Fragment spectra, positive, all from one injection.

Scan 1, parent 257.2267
240.269	4
161.133	3
147.117	14	C11H15+ (loss of C8H14)
134.105	8
133.102	100	C10H13+ (loss of C9H16)
123.117	4
119.086	3
111.117	51	C8H15+ (loss of C11H14)
109.102	3
105.070	10	C8H9+ (loss of C11H20)
97.102	3
95.086	6	C7H11+ (loss of C12H18)
91.055	3
85.102	4	C6H13+ (loss of C13H16)
83.086	4	C6H11+ (loss of C13H18)
81.071	5	C6H9+ (loss of C13H20)
71.086	9	C5H11+ (loss of C14H18)
69.071	27	C5H9+ (loss of C14H20)
62.061	3
58.066	22
57.071	14	C4H9+
55.055	4
ID: Composition C19H29+; not identified further. This ion alone may not settle the call. Retention time: 36.3 min.

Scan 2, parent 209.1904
209.191	98	precursor
191.180	100	C14H23+ (loss of H2O)
178.112	27
168.077	32
149.133	20	C11H17+ (loss of C3H8O)
135.117	45	C10H15+ (loss of C4H10O)
133.018	20
123.117	21	C9H15+ (loss of C5H10O)
121.102	37	C9H13+ (loss of C5H12O)
111.117	20	C8H15+ (loss of C6H10O)
109.102	49	C8H13+ (loss of C6H12O)
107.086	22	C8H11+ (loss of C6H14O)
97.992	25
97.102	28	C7H13+ (loss of C7H12O)
95.086	57	C7H11+ (loss of C7H14O)
83.086	37	C6H11+ (loss of C8H14O)
81.071	39	C6H9+ (loss of C8H16O)
71.086	32	C5H11+ (loss of C9H14O)
69.071	60	C5H9+ (loss of C9H16O)
59.050	51	C3H7O+ (loss of C11H18)
57.071	54	C4H9+ (loss of C10H16O)
56.966	88
ID: Likely formula C14H24O ([M+H]+, ion C14H25O+). Retention time: 36.9 min.

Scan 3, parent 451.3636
177.113	5
135.117	4
133.086	37
123.082	3
89.060	100
85.102	19	C6H13+
73.065	3
71.086	23	C5H11+
ID: Composition C24H51O7+; not identified further. Likely class: Organooxygen compounds. Retention time: 36.8 min.

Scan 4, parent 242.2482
242.248	100	precursor
205.195	4
153.128	3
149.133	4
139.112	4
135.117	5
125.097	3	C8H13O+ (loss of C7H19N)
123.118	4	C9H15+ (loss of C6H17NO)
121.102	4	C9H13+ (loss of C6H19NO)
111.117	7	C8H15+ (loss of C7H17NO)
111.081	3	C7H11O+ (loss of C8H21N)
109.102	8	C8H13+ (loss of C7H19NO)
107.086	4	C8H11+ (loss of C7H21NO)
97.102	16	C7H13+ (loss of C8H19NO)
95.086	8	C7H11+ (loss of C8H21NO)
85.102	10	C6H13+ (loss of C9H19NO)
83.086	16	C6H11+ (loss of C9H21NO)
81.071	5	C6H9+ (loss of C9H23NO)
71.086	15	C5H11+ (loss of C10H21NO)
69.071	19	C5H9+ (loss of C10H23NO)
57.071	20	C4H9+ (loss of C11H23NO)
55.055	3	C4H7+ (loss of C11H25NO)
ID: Composition C15H32NO+; not identified further. Retention time: 35.9 min.

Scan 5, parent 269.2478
191.180	28	C14H23+ (loss of C3H10O2)
149.133	28
135.117	40	C10H15+ (loss of C7H18O2)
135.081	22
123.117	36	C9H15+ (loss of C8H18O2)
121.102	40	C9H13+ (loss of C8H20O2)
111.117	40	C8H15+ (loss of C9H18O2)
111.045	21
109.102	58	C8H13+ (loss of C9H20O2)
107.086	31	C8H11+ (loss of C9H22O2)
101.024	22
97.102	85	C7H13+ (loss of C10H20O2)
95.086	83	C7H11+ (loss of C10H22O2)
93.071	34	C7H9+ (loss of C10H24O2)
85.102	39	C6H13+ (loss of C11H20O2)
83.086	85	C6H11+ (loss of C11H22O2)
81.071	66	C6H9+ (loss of C11H24O2)
71.086	62	C5H11+ (loss of C12H22O2)
69.071	100	C5H9+
67.055	29	C5H7+
57.071	77	C4H9+
55.055	27	C4H7+
ID: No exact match. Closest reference: FA 18:1 ([M+H]+ 283.2632), shifted by -14.0157 (-CH2). That gives C17H32O2 ([M+H]+). Most simply one CH2 fewer (demethylated form or lower homolog), position undetermined. The formula is firmer than the structure. Retention time: 36.3 min.

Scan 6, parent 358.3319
341.362	3
340.356	20
323.020	4
174.092	4
157.142	25
156.138	32	C9H18NO+
151.149	4
137.133	3
123.117	20	C9H15+
111.117	9	C8H15+
109.102	12	C8H13+
100.076	10	C5H10NO+
97.102	15	C7H13+
95.086	5	C7H11+
85.102	5	C6H13+
83.086	13	C6H11+
81.071	10	C6H9+
71.086	15	C5H11+
69.071	10	C5H9+
60.045	25	C2H6NO+
58.074	19
57.071	100	C4H9+
ID: Composition C21H44NO3+; not identified further. Retention time: 36.6 min.

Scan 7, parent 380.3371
251.047	27
203.094	5
195.124	19	C8H19O5+ (loss of C12H27N)
133.086	32
123.080	4
107.071	6	C4H11O3+
89.060	100
85.102	17	C6H13+
71.086	25	C5H11+
57.071	37	C4H9+
ID: 3,6,9,12-Tetraoxatetracosan-1-ol, CCCCCCCCCCCCOCCOCCOCCOCCO or a close isomer (C20H42O5, [M+NH4]+). Likely class: Organooxygen compounds. Retention time: 37.1 min.
Ranked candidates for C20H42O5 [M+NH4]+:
  3,6,9,12-Tetraoxatetracosan-1-ol, CCCCCCCCCCCCOCCOCCOCCOCCO, p=0.40
  2-[2-[2-[2-(5-methylundecoxy)ethoxy]ethoxy]ethoxy]ethanol, CCCCCCC(C)CCCCOCCOCCOCCOCCO, p=0.05
  not listed, p=0.55

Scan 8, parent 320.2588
305.127	18
257.227	39	C19H29+ (loss of CH5NO2)
215.180	18	C16H23+ (loss of C4H11NO2)
173.079	59
172.107	12
172.076	52
171.104	13
158.093	24
157.089	19	C11H11N+•
147.117	23	C11H15+ (loss of C9H19NO2)
133.102	63	C10H13+ (loss of C10H21NO2)
111.117	92	C8H15+
109.101	12	C8H13+
107.071	65
95.086	10	C7H11+
89.060	100
85.102	23	C6H13+
85.085	13
84.082	46
71.086	36	C5H11+
69.071	16	C5H9+
57.071	39	C4H9+
ID: Composition C20H34NO2+; not identified further. Retention time: 36.3 min.

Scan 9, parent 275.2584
257.227	55
177.164	12	C13H21+ (loss of C3H14O3)
163.148	16
149.133	26	C11H17+ (loss of C5H18O3)
147.117	12
137.133	22	C10H17+ (loss of C6H18O3)
135.117	22	C10H15+ (loss of C6H20O3)
123.117	44	C9H15+ (loss of C7H20O3)
121.101	22	C9H13+ (loss of C7H22O3)
119.086	12
109.102	52	C8H13+ (loss of C8H22O3)
107.086	14	C8H11+ (loss of C8H24O3)
107.071	72	C4H11O3+ (loss of C12H24)
97.102	16	C7H13+ (loss of C9H22O3)
95.086	58	C7H11+ (loss of C9H24O3)
89.060	96
85.102	57	C6H13+ (loss of C10H22O3)
83.086	26	C6H11+ (loss of C10H24O3)
81.071	35	C6H9+ (loss of C10H26O3)
71.086	95	C5H11+
69.071	33	C5H9+
57.071	100	C4H9+
ID: Likely formula C16H34O3 ([M+H]+, ion C16H35O3+). Retention time: 36.3 min.

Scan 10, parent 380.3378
203.094	38
195.123	20	C8H19O5+ (loss of C12H27N)
174.091	27
171.104	9
160.075	7
151.097	5	C6H15O4+
149.024	5
133.086	51
123.081	8	C8H11O+
119.086	5	C9H11+
109.102	23	C8H13+
97.102	6	C7H13+
95.086	19	C7H11+
89.060	100
88.022	7
85.102	22	C6H13+
83.086	6	C6H11+
81.070	6	C6H9+
71.086	28	C5H11+
69.071	8	C5H9+
57.071	39	C4H9+
55.055	4	C4H7+
ID: 3,6,9,12-Tetraoxatetracosan-1-ol, CCCCCCCCCCCCOCCOCCOCCOCCO or a close isomer (C20H42O5, [M+NH4]+). Likely class: Organooxygen compounds. Retention time: 36.6 min.
Ranked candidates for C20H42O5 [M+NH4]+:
  3,6,9,12-Tetraoxatetracosan-1-ol, CCCCCCCCCCCCOCCOCCOCCOCCO, p=0.38
  2-[2-[2-[2-(5-methylundecoxy)ethoxy]ethoxy]ethoxy]ethanol, CCCCCCC(C)CCCCOCCOCCOCCOCCO, p=0.05
  not listed, p=0.57

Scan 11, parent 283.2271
189.164	18
163.148	17	C12H19+ (loss of C5H12O3)
151.148	20	C11H19+ (loss of C6H12O3)
149.133	37	C11H17+ (loss of C6H14O3)
137.133	29	C10H17+ (loss of C7H14O3)
135.117	41	C10H15+ (loss of C7H16O3)
123.117	52	C9H15+ (loss of C8H16O3)
121.102	39	C9H13+ (loss of C8H18O3)
111.117	40	C8H15+ (loss of C9H16O3)
111.081	19	C7H11O+ (loss of C10H20O2)
109.102	81	C8H13+ (loss of C9H18O3)
107.086	29	C8H11+ (loss of C9H20O3)
99.081	25	C6H11O+ (loss of C11H20O2)
97.102	46	C7H13+ (loss of C10H18O3)
95.086	75	C7H11+ (loss of C10H20O3)
93.070	18	C7H9+ (loss of C10H22O3)
85.102	40	C6H13+ (loss of C11H18O3)
83.086	76	C6H11+
81.071	51	C6H9+
71.086	50	C5H11+
69.071	100	C5H9+
57.071	64	C4H9+
ID: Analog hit: FA 16:1 | [M+H]+ | delta +27.9949 | +CO. Formula C17H30O3, [M+H]+. The link is tentative. Retention time: 35.8 min.

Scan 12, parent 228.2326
228.233	22	precursor
109.101	4	C8H13+ (loss of C6H17NO)
108.045	8
97.102	3
95.086	5	C7H11+ (loss of C7H19NO)
87.045	3
86.105	2
85.102	51	C6H13+ (loss of C8H17NO)
83.086	5	C6H11+ (loss of C8H19NO)
81.071	3
72.090	2
71.086	77	C5H11+ (loss of C9H19NO)
69.071	7	C5H9+ (loss of C9H21NO)
60.045	2
58.074	3
57.071	100	C4H9+ (loss of C10H21NO)
55.055	3
ID: Composition C14H30NO+; not identified further. Retention time: 36.4 min.

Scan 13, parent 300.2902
285.010	10
240.232	100	C15H30NO+ (loss of C3H8O)
235.067	32
203.094	27
175.099	6
174.091	9
171.104	10
165.978	19
141.128	10	C9H17O+ (loss of C9H21NO)
123.117	16	C9H15+ (loss of C9H23NO2)
111.117	10	C8H15+ (loss of C10H23NO2)
109.102	13	C8H13+ (loss of C10H25NO2)
107.086	6	C8H11+ (loss of C10H27NO2)
97.102	15	C7H13+
95.086	16	C7H11+
85.102	7	C6H13+
83.086	16	C6H11+
81.071	16	C6H9+
71.086	12	C5H11+
69.071	15	C5H9+
67.055	7	C5H7+
57.071	20	C4H9+
ID: Composition C18H38NO2+; not identified further. Retention time: 36.0 min.

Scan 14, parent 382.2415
174.092	4
107.071	100	C4H11O3+
89.060	40
85.102	9	C6H13+
71.086	15	C5H11+
57.071	16	C4H9+
ID: Ion C21H36NO3S+; neutral C21H35NO3S, RDBE 5; structure open. Retention time: 36.4 min.

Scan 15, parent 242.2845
242.284	100	precursor
227.008	3
201.185	4
149.133	5
139.112	4
135.117	4
123.117	8
121.101	5
111.117	7	C8H15+ (loss of C8H21N)
111.081	3
109.102	10
97.102	16	C7H13+ (loss of C9H23N)
97.065	3
95.086	10
89.060	4
85.102	12	C6H13+ (loss of C10H23N)
83.086	17	C6H11+ (loss of C10H25N)
81.071	9
71.086	21	C5H11+ (loss of C11H25N)
69.071	20	C5H9+ (loss of C11H27N)
57.071	29	C4H9+ (loss of C12H27N)
55.055	5	C4H7+ (loss of C12H29N)
ID: Composition C16H36N+; not identified further. Retention time: 36.1 min.

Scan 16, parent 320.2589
305.128	20
257.226	33
173.080	80
172.108	10
172.077	66
171.103	8
158.092	23
157.088	23	C11H11N+•
147.117	25	C11H15+ (loss of C9H19NO2)
133.102	73	C10H13+ (loss of C10H21NO2)
111.117	100	C8H15+
109.102	7	C8H13+
107.071	44
95.086	10	C7H11+
89.060	85
85.102	29	C6H13+
85.085	20
84.082	71
83.086	9	C6H11+
71.086	40	C5H11+
69.071	19	C5H9+
57.071	50	C4H9+
ID: Composition C20H34NO2+; not identified further. Retention time: 37.0 min.

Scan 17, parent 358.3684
343.107	16
340.358	41	C22H46NO+ (loss of H2O)
323.018	21
281.117	12
204.100	11
203.094	40
174.092	26
171.104	16
160.076	14
157.142	25
156.139	35	C9H18NO+
119.086	36
116.053	13
109.102	17	C8H13+
97.102	11	C7H13+
95.086	17	C7H11+
93.071	15	C7H9+
71.086	24	C5H11+
69.071	12	C5H9+
60.045	45	C2H6NO+
58.074	19
57.071	100	C4H9+
ID: Likely formula C22H47NO2 ([M+H]+, ion C22H48NO2+). Retention time: 35.6 min.

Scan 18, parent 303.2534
241.236	59
212.238	21
199.966	28
172.076	11
167.974	12
133.102	28	C10H13+ (loss of C7H22O4)
123.117	13	C9H15+ (loss of C8H20O4)
111.117	33	C8H15+ (loss of C9H20O4)
109.102	26	C8H13+ (loss of C9H22O4)
107.071	34	C4H11O3+ (loss of C13H24O)
97.102	12	C7H13+
95.086	44	C7H11+
91.055	21	C7H7+
89.060	73
88.022	14
85.102	53	C6H13+
83.086	16	C6H11+
81.071	27	C6H9+
71.086	87	C5H11+
69.071	35	C5H9+
67.055	14	C5H7+
57.071	100	C4H9+
ID: Likely formula C17H34O4 ([M+H]+, ion C17H35O4+). Retention time: 36.6 min.

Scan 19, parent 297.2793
281.051	19
177.164	23
163.149	22	C12H19+ (loss of C7H18O2)
151.148	33	C11H19+ (loss of C8H18O2)
149.133	33	C11H17+ (loss of C8H20O2)
137.133	38	C10H17+ (loss of C9H20O2)
135.117	50	C10H15+ (loss of C9H22O2)
123.117	55	C9H15+ (loss of C10H22O2)
121.102	47	C9H13+ (loss of C10H24O2)
111.117	44	C8H15+ (loss of C11H22O2)
109.102	93	C8H13+ (loss of C11H24O2)
107.086	29	C8H11+ (loss of C11H26O2)
97.102	64	C7H13+
95.086	100	C7H11+
85.102	44	C6H13+
83.086	72	C6H11+
81.071	60	C6H9+
71.086	54	C5H11+
69.071	95	C5H9+
67.055	26	C5H7+
57.071	79	C4H9+
55.055	22	C4H7+
ID: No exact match. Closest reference: FA 18:1 ([M+H]+ 283.2632), shifted by +14.0157 (+CH2). Formula C19H36O2, [M+H]+. Suggests one more CH2 (methylated form or homolog). The scaffold is a hypothesis. Retention time: 36.2 min.

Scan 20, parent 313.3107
268.265	40
247.242	31
194.085	21
174.091	21
163.148	17	C12H19+ (loss of C8H22O2)
151.148	19	C11H19+ (loss of C9H22O2)
149.133	19	C11H17+ (loss of C9H24O2)
149.024	49
123.117	49	C9H15+ (loss of C11H26O2)
111.117	32	C8H15+
109.102	100	C8H13+
97.102	42	C7H13+
95.086	82	C7H11+
91.055	97
85.102	39	C6H13+
83.086	81	C6H11+
81.070	66	C6H9+
71.086	83	C5H11+
69.071	70	C5H9+
67.055	18	C5H7+
58.066	51
57.071	95	C4H9+
ID: Likely formula C20H40O2 ([M+H]+, ion C20H41O2+). Retention time: 36.5 min.
Ranked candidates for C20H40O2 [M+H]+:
  phytanate, CC(C)CCCC(C)CCCC(C)CCCC(C)CC(=O)O, p=0.16
  not listed, p=0.84

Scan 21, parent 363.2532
348.077	16
284.116	9
251.048	4
203.095	10
195.123	3
174.091	12
172.076	9
171.105	4
158.060	7
151.097	10	C6H15O4+
150.027	4
149.024	100	C8H5O3+
133.087	21
123.117	4
109.102	12	C8H13+
107.071	3
89.060	76
85.102	17	C6H13+
83.086	7	C6H11+
71.086	31	C5H11+
69.071	8	C5H9+
57.071	86	C4H9+
ID: Likely formula C22H34O4 ([M+H]+, ion C22H35O4+). Likely class: Benzene and substituted derivatives. Retention time: 36.3 min.
Ranked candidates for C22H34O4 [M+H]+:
  Diisoheptyl phthalate, CC(C)CCCCOC(=O)c1ccccc1C(=O)OCCCCC(C)C, p=0.25
  Diheptyl phthalate, CCCCCCCOC(=O)c1ccccc1C(=O)OCCCCCCC, p=0.10
  bis(2-ethylpentyl) benzene-1,2-dicarboxylate, CCCC(CC)COC(=O)c1ccccc1C(=O)OCC(CC)CCC, p=0.03
  bis(2,4-dimethylpentan-3-yl) benzene-1,2-dicarboxylate, CC(C)C(OC(=O)c1ccccc1C(=O)OC(C(C)C)C(C)C)C(C)C, p=0.03
  bis(3-ethylpentan-3-yl) benzene-1,2-dicarboxylate, CCC(CC)(CC)OC(=O)c1ccccc1C(=O)OC(CC)(CC)CC, p=0.03
  not listed, p=0.56

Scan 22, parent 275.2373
275.237	45	precursor
257.227	40	C19H29+ (loss of H2O)
149.133	21	C11H17+ (loss of C8H14O)
147.117	14	C11H15+ (loss of C8H16O)
137.133	21	C10H17+ (loss of C9H14O)
135.117	23	C10H15+ (loss of C9H16O)
123.117	48	C9H15+ (loss of C10H16O)
121.102	18	C9H13+ (loss of C10H18O)
119.086	14	C9H11+ (loss of C10H20O)
109.102	62	C8H13+ (loss of C11H18O)
107.086	14	C8H11+ (loss of C11H20O)
107.071	37
97.102	15	C7H13+ (loss of C12H18O)
95.086	64	C7H11+ (loss of C12H20O)
89.060	63
85.102	40	C6H13+ (loss of C13H18O)
83.086	26	C6H11+ (loss of C13H20O)
81.071	47	C6H9+ (loss of C13H22O)
71.086	69	C5H11+
69.071	33	C5H9+
67.055	16	C5H7+
57.071	100	C4H9+
ID: Composition C19H31O+; not identified further. Retention time: 36.3 min.

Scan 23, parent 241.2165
241.216	56	precursor
223.206	49	C15H27O+ (loss of H2O)
205.196	28	C15H25+ (loss of 2 H2O)
149.133	28
135.117	33
121.102	34	C9H13+ (loss of C6H16O2)
111.117	34	C8H15+ (loss of C7H14O2)
111.081	31	C7H11O+ (loss of C8H18O)
109.102	49	C8H13+ (loss of C7H16O2)
107.086	29	C8H11+ (loss of C7H18O2)
97.102	73	C7H13+ (loss of C8H16O2)
97.065	28	C6H9O+ (loss of C9H20O)
95.086	64	C7H11+ (loss of C8H18O2)
93.071	29	C7H9+ (loss of C8H20O2)
85.102	36	C6H13+ (loss of C9H16O2)
83.086	74	C6H11+ (loss of C9H18O2)
81.071	60	C6H9+ (loss of C9H20O2)
71.086	44	C5H11+ (loss of C10H18O2)
69.071	100	C5H9+ (loss of C10H20O2)
67.055	26	C5H7+ (loss of C10H22O2)
57.071	73	C4H9+ (loss of C11H20O2)
55.055	30	C4H7+ (loss of C11H22O2)
ID: Level 3: related to the [M+H-H2O]+ ion of 16-hydroxypalmitic acid, O=C(O)CCCCCCCCCCCCCCCO, with -CH2 (-14.0157 Da). That gives C15H29O2+. Retention time: 35.6 min.

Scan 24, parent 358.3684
358.367	6	precursor
341.214	6
340.357	27
323.017	13
322.348	5	C22H44N+ (loss of 2 H2O)
235.048	8
203.077	5
157.142	23
156.139	32	C9H18NO+
123.117	7	C9H15+
109.102	9	C8H13+
100.076	10	C5H10NO+
97.102	9	C7H13+
95.086	11	C7H11+
85.102	10	C6H13+
83.086	10	C6H11+
81.071	6	C6H9+
71.086	19	C5H11+
69.071	6	C5H9+
60.045	28	C2H6NO+
58.074	23
57.071	100	C4H9+
ID: Likely formula C22H47NO2 ([M+H]+, ion C22H48NO2+). Retention time: 36.3 min.

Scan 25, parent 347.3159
213.146	4
203.094	7
181.001	4
174.092	9
171.105	5
151.097	13	C6H15O4+ (loss of C14H28)
133.086	11
123.081	6	C8H11O+
119.086	7	C9H11+
109.102	6	C8H13+
108.045	18
107.070	5	C4H11O3+
97.101	5	C7H13+
95.086	7	C7H11+
89.060	100
88.022	16
85.102	22	C6H13+
83.086	7	C6H11+
71.086	30	C5H11+
69.071	5	C5H9+
69.045	9
57.071	35	C4H9+
ID: Likely formula C20H42O4 ([M+H]+, ion C20H43O4+). Likely class: Organooxygen compounds. Retention time: 35.8 min.
Ranked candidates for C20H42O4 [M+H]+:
  2-[2-(2-tetradecoxyethoxy)ethoxy]ethanol, CCCCCCCCCCCCCCOCCOCCOCCO, p=0.52
  not listed, p=0.48

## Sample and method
Source given for the study: environmental samples
Sample metadata: material: fracking fluid; method: amino acid targeted analysis
Dataset: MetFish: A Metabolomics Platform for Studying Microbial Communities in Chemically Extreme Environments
